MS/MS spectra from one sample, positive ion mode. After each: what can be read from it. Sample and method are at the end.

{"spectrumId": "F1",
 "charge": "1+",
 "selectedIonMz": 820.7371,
 "ions": [[95.085, 230, "C7H11+"], [97.101, 72, "C7H13+"], [109.101, 200, "C8H13+"], [121.101, 59, "C9H13+"], [123.117, 117, "C9H15+"], [135.117, 66, "C10H15+"], [137.132, 67, "C10H17+"], [211.205, 127, "C14H27O+"], [239.237, 102, "C16H31O+"], [263.237, 122, "C18H31O+"], [313.273, 52, "C19H37O3+"], [521.456, 358, "C33H61O4+"], [523.471, 999, "C33H63O4+"], [547.471, 950, "C35H63O4+"], [549.488, 220, "C35H65O4+"], [575.503, 859, "C37H67O4+"], [577.519, 85, "C37H69O4+"], [603.533, 89, "C39H71O4+"]]}
Annotation: Level 3: TG 48:2 | C51H94O6 | [M+NH4]+. Observed at 1632 s.

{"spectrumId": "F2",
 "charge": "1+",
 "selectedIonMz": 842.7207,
 "ions": [[93.069, 135, "C7H9+"], [95.085, 311, "C7H11+"], [107.085, 129, "C8H11+"], [109.101, 248, "C8H13+"], [121.101, 240, "C9H13+"], [123.117, 158, "C9H15+"], [133.101, 102, "C10H13+"], [135.117, 217, "C10H15+"], [149.132, 126, "C11H17+"], [163.148, 86, "C12H19+"], [211.206, 109, "C14H27O+"], [261.221, 199, "C18H29O+"], [263.237, 163, "C18H31O+"], [545.456, 966, "C35H61O4+"], [547.471, 999, "C35H63O4+"], [571.472, 281, "C37H63O4+"], [597.487, 619, "C39H65O4+"], [599.503, 176, "C39H67O4+"]]}
Annotation: Level 3: TG 50:5 | C53H92O6 | [M+NH4]+. Observed at 1574 s.

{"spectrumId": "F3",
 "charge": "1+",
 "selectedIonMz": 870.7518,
 "ions": [[571.480, 66], [573.506, 290, "C34H69O6+"], [575.489, 479, "C36H65NO4+•"], [597.498, 348], [599.485, 108], [835.679, 107], [853.723, 999, "C55H97O6+ (NH3 lost)"]]}
Annotation: Composition C55H100NO6+; not identified further. Observed at 1612 s.

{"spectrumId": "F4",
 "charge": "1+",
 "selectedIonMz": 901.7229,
 "ions": [[95.085, 13, "C7H11+"], [109.101, 9, "C8H13+"], [121.101, 7, "C9H13+"], [263.237, 11, "C18H31O+"], [303.229, 9, "C18H32NaO2+"], [597.487, 49], [599.503, 134], [601.519, 59], [619.469, 75], [621.485, 180], [622.487, 7], [623.501, 64], [901.724, 999, "C57H98NaO6+ precursor"]]}
Annotation: C57H98NaO6+; most likely C57H98O6 as [M+Na]+. No structure assigned. Observed at 1610 s.

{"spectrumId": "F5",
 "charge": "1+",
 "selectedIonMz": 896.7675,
 "ions": [[93.069, 52, "C7H9+"], [95.085, 158, "C7H11+"], [107.085, 44, "C8H11+"], [109.101, 103, "C8H13+"], [121.101, 76, "C9H13+"], [123.117, 74, "C9H15+"], [133.101, 50, "C10H13+"], [135.117, 64, "C10H15+"], [149.132, 50, "C11H17+"], [161.132, 43, "C12H17+"], [163.148, 43, "C12H19+"], [175.148, 46, "C13H19+"], [245.226, 55, "C18H29+"], [263.237, 159, "C18H31O+"], [337.273, 51, "C21H37O3+"], [597.487, 88, "C39H65O4+"], [599.502, 999, "C39H67O4+"], [601.518, 98, "C39H69O4+"]]}
Annotation: triacylglycerol; TG 54:6; C57H98O6; [M+NH4]+. Sum composition; the individual chains are not resolved. Observed at 1606 s.

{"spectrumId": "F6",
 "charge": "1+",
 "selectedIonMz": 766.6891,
 "ions": [[95.085, 222, "C7H11+"], [97.101, 69, "C7H13+"], [109.101, 153, "C8H13+"], [121.101, 66, "C9H13+"], [123.117, 78, "C9H15+"], [135.117, 61, "C10H15+"], [137.132, 57, "C10H17+"], [155.143, 107, "C10H19O+"], [183.174, 91, "C12H23O+"], [211.206, 72, "C14H27O+"], [239.237, 71, "C16H31O+"], [265.252, 144, "C18H33O+"], [467.409, 999, "C29H55O4+"], [493.424, 730, "C31H57O4+"], [495.441, 200, "C31H59O4+"], [521.456, 577, "C33H61O4+"], [549.487, 567, "C35H65O4+"], [577.518, 463, "C37H69O4+"]]}
Annotation: triacylglycerol; TG 44:1; C47H88O6; [M+NH4]+. Observed at 1591 s.

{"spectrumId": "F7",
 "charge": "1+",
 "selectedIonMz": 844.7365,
 "ions": [[95.085, 153, "C7H11+"], [97.101, 41, "C7H13+"], [109.101, 115, "C8H13+"], [121.101, 73, "C9H13+"], [123.117, 89, "C9H15+"], [135.117, 63, "C10H15+"], [137.132, 51, "C10H17+"], [149.132, 44, "C11H17+"], [211.206, 54, "C14H27O+"], [237.221, 41, "C16H29O+"], [245.226, 46, "C18H29+"], [263.237, 147, "C18H31O+"], [545.456, 57, "C35H61O4+"], [547.471, 999, "C35H63O4+"], [573.487, 254, "C37H65O4+"], [599.503, 413, "C39H67O4+"], [601.518, 42, "C39H69O4+"]]}
Annotation: triacylglycerol; TG 50:4; C53H94O6; [M+NH4]+. Observed at 1599 s.

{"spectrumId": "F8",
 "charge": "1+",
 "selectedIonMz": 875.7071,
 "ions": [[95.085, 15, "C7H11+"], [263.237, 12, "C18H31O+"], [571.472, 17, "C37H63O4+"], [573.488, 106, "C37H65O4+"], [574.491, 23], [575.504, 60, "C37H67O4+"], [576.507, 16], [593.455, 20], [595.470, 128], [596.473, 30], [597.486, 112], [598.490, 24], [599.503, 43], [619.469, 69, "C39H64NaO4+"], [620.472, 15], [621.485, 61], [622.490, 13], [875.710, 999, "C55H96NaO6+ precursor"]]}
Annotation: C55H96NaO6+; most likely C55H96O6 as [M+Na]+. No structure assigned. Observed at 1607 s.

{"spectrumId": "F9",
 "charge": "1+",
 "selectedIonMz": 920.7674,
 "ions": [[91.054, 324, "C7H7+"], [93.070, 273, "C7H9+"], [95.085, 474, "C7H11+"], [105.070, 282, "C8H9+"], [107.085, 235, "C8H11+"], [109.101, 309, "C8H13+"], [119.085, 324, "C9H11+"], [121.101, 360, "C9H13+"], [131.085, 263, "C10H11+"], [133.101, 326, "C10H13+"], [135.117, 237, "C10H15+"], [147.117, 209, "C11H15+"], [203.179, 309, "C15H23+"], [263.237, 260, "C18H31O+"], [337.274, 505, "C21H37O3+"], [599.503, 999, "C39H67O4+"], [601.519, 474, "C39H69O4+"], [623.504, 453, "C41H67O4+"]]}
Annotation: Lipid: TG 56:8 (C59H98O6, [M+NH4]+). Observed at 1600 s.

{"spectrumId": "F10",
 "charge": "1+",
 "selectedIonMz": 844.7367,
 "ions": [[93.069, 134, "C7H9+"], [95.085, 293, "C7H11+"], [107.085, 111, "C8H11+"], [109.101, 214, "C8H13+"], [121.101, 256, "C9H13+"], [123.117, 137, "C9H15+"], [135.117, 189, "C10H15+"], [149.132, 117, "C11H17+"], [163.148, 149, "C12H19+"], [237.221, 114, "C16H29O+"], [261.221, 133, "C18H29O+"], [311.258, 108, "C19H35O3+"], [545.456, 311, "C35H61O4+"], [547.471, 722, "C35H63O4+"], [549.487, 999, "C35H65O4+"], [571.472, 438, "C37H63O4+"], [573.487, 431, "C37H65O4+"], [599.502, 452, "C39H67O4+"]]}
Annotation: Level 3: TG 50:4 | C53H94O6 | [M+NH4]+. Observed at 1609 s.

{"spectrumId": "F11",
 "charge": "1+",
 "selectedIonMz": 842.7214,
 "ions": [[95.085, 567, "C7H11+"], [109.101, 418, "C8H13+"], [119.085, 289, "C9H11+"], [121.101, 373, "C9H13+"], [123.117, 262, "C9H15+"], [133.101, 263, "C10H13+"], [135.117, 338, "C10H15+"], [161.132, 253, "C12H17+"], [203.179, 242, "C15H23+"], [521.456, 999, "C33H61O4+"], [543.440, 332, "C35H59O4+"], [545.456, 417, "C35H61O4+"], [547.471, 283, "C35H63O4+"], [549.487, 503, "C35H65O4+"], [569.456, 343, "C37H61O4+"], [571.472, 302, "C37H63O4+"], [575.503, 474, "C37H67O4+"], [601.518, 347, "C39H69O4+"]]}
Annotation: Level 3: TG 50:5 | C53H92O6 | [M+NH4]+. Sum composition; the individual chains are not resolved. Observed at 1589 s.

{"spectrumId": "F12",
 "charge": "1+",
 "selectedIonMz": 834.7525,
 "ions": [[95.085, 310, "C7H11+"], [97.101, 117, "C7H13+"], [109.101, 212, "C8H13+"], [111.117, 83, "C8H15+"], [121.101, 143, "C9H13+"], [123.117, 147, "C9H15+"], [135.117, 127, "C10H15+"], [137.132, 99, "C10H17+"], [237.221, 110, "C16H29O+"], [265.252, 129, "C18H33O+"], [535.472, 911, "C34H63O4+"], [537.487, 703, "C34H65O4+"], [547.472, 80, "C35H63O4+"], [549.487, 262, "C35H65O4+"], [561.488, 799, "C36H65O4+"], [563.503, 596, "C36H67O4+"], [575.503, 999, "C37H67O4+"], [589.519, 187, "C38H69O4+"]]}
Annotation: Level 3: TG 49:2 | C52H96O6 | [M+NH4]+. Observed at 1641 s.

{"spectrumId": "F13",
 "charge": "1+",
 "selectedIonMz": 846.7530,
 "ions": [[93.070, 113, "C7H9+"], [95.085, 247, "C7H11+"], [109.101, 187, "C8H13+"], [121.101, 149, "C9H13+"], [123.117, 108, "C9H15+"], [135.117, 110, "C10H15+"], [163.148, 106, "C12H19+"], [239.237, 162, "C16H31O+"], [243.210, 115, "C18H27+"], [261.221, 127, "C18H29O+"], [313.274, 279, "C19H37O3+"], [547.471, 192, "C35H63O4+"], [549.488, 310, "C35H65O4+"], [551.503, 799, "C35H67O4+"], [573.487, 999, "C37H65O4+"], [575.504, 256, "C37H67O4+"], [577.518, 105, "C37H69O4+"], [601.519, 103, "C39H69O4+"]]}
Annotation: triacylglycerol; TG 50:3; C53H96O6; [M+NH4]+. Observed at 1643 s.

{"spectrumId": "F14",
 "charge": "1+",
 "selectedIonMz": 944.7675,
 "ions": [[91.054, 693, "C7H7+"], [93.069, 462, "C7H9+"], [95.085, 710, "C7H11+"], [105.070, 543, "C8H9+"], [107.085, 390, "C8H11+"], [109.101, 413, "C8H13+"], [117.070, 347, "C9H9+"], [119.085, 623, "C9H11+"], [121.101, 518, "C9H13+"], [131.085, 438, "C10H11+"], [133.101, 628, "C10H13+"], [135.117, 328, "C10H15+"], [147.117, 358, "C11H15+"], [203.179, 652, "C15H23+"], [337.273, 999, "C21H37O3+"], [599.502, 719, "C39H67O4+"], [623.503, 803, "C41H67O4+"], [647.502, 379, "C43H67O4+"]]}
Annotation: triacylglycerol; TG 58:10; C61H98O6; [M+NH4]+. Observed at 1588 s.

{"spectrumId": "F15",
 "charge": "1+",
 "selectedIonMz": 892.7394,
 "ions": [[91.054, 301, "C7H7+"], [93.070, 227, "C7H9+"], [95.085, 416, "C7H11+"], [105.070, 242, "C8H9+"], [107.085, 186, "C8H11+"], [109.101, 292, "C8H13+"], [119.085, 284, "C9H11+"], [121.101, 258, "C9H13+"], [131.085, 242, "C10H11+"], [133.101, 245, "C10H13+"], [285.242, 184, "C17H33O3+"], [315.193, 306], [317.208, 889], [547.471, 999, "C35H63O4+"], [571.472, 229, "C37H63O4+"], [573.487, 198, "C37H65O4+"], [595.472, 283, "C39H63O4+"], [647.502, 281, "C43H67O4+"]]}
Annotation: triacylglycerol; TG 54:8; C57H94O6; [M+NH4]+. Observed at 1579 s.

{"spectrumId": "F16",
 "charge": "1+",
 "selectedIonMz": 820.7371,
 "ions": [[95.085, 156, "C7H11+"], [97.101, 52, "C7H13+"], [109.101, 88, "C8H13+"], [111.117, 41, "C8H15+"], [121.101, 89, "C9H13+"], [123.116, 62, "C9H15+"], [135.117, 86, "C10H15+"], [137.132, 44, "C10H17+"], [211.206, 44, "C14H27O+"], [237.221, 71, "C16H29O+"], [265.253, 131, "C18H33O+"], [521.456, 999, "C33H61O4+"], [547.471, 231, "C35H63O4+"], [549.487, 572, "C35H65O4+"], [575.503, 370, "C37H67O4+"], [577.519, 94, "C37H69O4+"], [603.535, 212, "C39H71O4+"]]}
Annotation: Level 3: TG 48:2 | C51H94O6 | [M+NH4]+. Observed at 1624 s.

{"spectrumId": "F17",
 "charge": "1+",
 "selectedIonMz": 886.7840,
 "ions": [[93.070, 54, "C7H9+"], [95.085, 235, "C7H11+"], [97.101, 75, "C7H13+"], [107.085, 54, "C8H11+"], [109.101, 142, "C8H13+"], [121.101, 126, "C9H13+"], [123.117, 99, "C9H15+"], [135.117, 122, "C10H15+"], [137.132, 64, "C10H17+"], [149.132, 72, "C11H17+"], [163.148, 50, "C12H19+"], [251.237, 81, "C17H31O+"], [263.237, 151, "C18H31O+"], [265.252, 107, "C18H33O+"], [587.503, 584, "C38H67O4+"], [589.519, 999, "C38H69O4+"], [599.503, 256, "C39H67O4+"], [601.519, 561, "C39H69O4+"]]}
Annotation: triacylglycerol; TG 53:4; C56H100O6; [M+NH4]+. Observed at 1645 s.

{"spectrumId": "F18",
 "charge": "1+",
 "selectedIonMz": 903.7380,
 "ions": [[95.085, 15, "C7H11+"], [109.101, 12, "C8H13+"], [135.117, 10, "C10H15+"], [263.237, 15, "C18H31O+"], [265.252, 11, "C18H33O+"], [303.229, 11, "C18H32NaO2+"], [599.503, 98, "C39H67O4+"], [600.504, 9], [601.519, 151, "C39H69O4+"], [602.521, 14], [603.535, 13, "C39H71O4+"], [621.486, 131], [622.489, 11], [623.501, 186], [624.503, 16], [625.516, 11], [903.741, 999, "C57H100NaO6+ precursor"]]}
Annotation: C57H100NaO6+; most likely C57H100O6 as [M+Na]+. No structure assigned. Observed at 1635 s.

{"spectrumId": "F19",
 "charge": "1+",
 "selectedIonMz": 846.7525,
 "ions": [[95.085, 236, "C7H11+"], [97.101, 117, "C7H13+"], [107.084, 74, "C8H11+"], [109.101, 199, "C8H13+"], [111.117, 90, "C8H15+"], [121.101, 137, "C9H13+"], [123.117, 138, "C9H15+"], [135.117, 142, "C10H15+"], [149.133, 90, "C11H17+"], [211.207, 63], [237.222, 134], [263.237, 163, "C18H31O+"], [265.252, 129, "C18H33O+"], [547.472, 778, "C35H63O4+"], [549.487, 999, "C35H65O4+"], [573.486, 511, "C37H65O4+"], [575.504, 788, "C37H67O4+"], [601.519, 536, "C39H69O4+"]]}
Annotation: triacylglycerol; TG 50:3; C53H96O6; [M+NH4]+. Only the total of carbons and double bonds is known. Observed at 1626 s.

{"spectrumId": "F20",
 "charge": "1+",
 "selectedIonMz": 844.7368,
 "ions": [[91.054, 171, "C7H7+"], [95.085, 369, "C7H11+"], [109.101, 316, "C8H13+"], [119.085, 188, "C9H11+"], [121.101, 224, "C9H13+"], [203.179, 216, "C15H23+"], [239.237, 174, "C16H31O+"], [285.242, 254, "C17H33O3+"], [313.273, 395, "C19H37O3+"], [523.471, 999, "C33H63O4+"], [545.456, 270, "C35H61O4+"], [547.472, 246, "C35H63O4+"], [549.487, 199, "C35H65O4+"], [551.503, 267, "C35H67O4+"], [571.472, 641, "C37H63O4+"], [575.504, 203, "C37H67O4+"], [577.518, 493, "C37H69O4+"], [599.503, 210, "C39H67O4+"]]}
Annotation: Level 3: TG 50:4 | C53H94O6 | [M+NH4]+. Observed at 1621 s.

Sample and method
Organism: Homo sapiens
Acquired on: LTQ Velos ETD
Material: blood plasma
Method: LC-MS/MS lipidomics, positive mode
Clinical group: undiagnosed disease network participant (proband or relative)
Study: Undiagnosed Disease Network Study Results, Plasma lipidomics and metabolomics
